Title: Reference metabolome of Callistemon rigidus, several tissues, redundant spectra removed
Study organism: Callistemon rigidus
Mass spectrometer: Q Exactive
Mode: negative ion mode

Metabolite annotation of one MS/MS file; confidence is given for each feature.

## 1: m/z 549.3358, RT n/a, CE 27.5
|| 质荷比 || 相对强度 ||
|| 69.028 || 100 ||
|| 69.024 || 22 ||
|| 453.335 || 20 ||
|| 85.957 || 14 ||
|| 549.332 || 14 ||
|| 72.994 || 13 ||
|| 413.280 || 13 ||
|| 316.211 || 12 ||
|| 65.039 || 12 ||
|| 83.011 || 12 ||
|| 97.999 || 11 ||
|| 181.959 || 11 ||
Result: No annotation.

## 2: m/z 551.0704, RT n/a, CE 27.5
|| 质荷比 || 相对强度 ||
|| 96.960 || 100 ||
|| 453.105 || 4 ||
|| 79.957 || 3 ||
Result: No confident match or formula.

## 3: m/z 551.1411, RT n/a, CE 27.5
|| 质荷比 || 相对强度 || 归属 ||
|| 507.151 || 100 || C24H27O12- (loss of CO2) ||
|| 169.014 || 68 || C7H5O5- ||
|| 125.025 || 50 || C6H5O3- ||
|| 193.087 || 36 || C11H13O3- ||
|| 313.057 || 31 || C13H13O9- ||
|| 123.045 || 21 || C7H7O2- ||
|| 551.139 || 15 || precursor ||
|| 123.009 || 10 ||  ||
|| 107.014 || 9 ||  ||
|| 508.154 || 8 ||  ||
|| 533.130 || 8 || C25H25O13- (loss of H2O) ||
|| 151.004 || 7 ||  ||
|| 219.067 || 7 || C12H11O4- ||
|| 59.014 || 6 || C2H3O2- ||
|| 71.014 || 6 || C3H3O2- ||
|| 165.019 || 5 || C8H5O4- ||
|| 359.149 || 5 || C20H23O6- (loss of C5H4O8) ||
|| 149.025 || 4 || C8H5O3- ||
Result: Ion C25H27O14-, likely [M-H]- of C25H28O14; structure open.
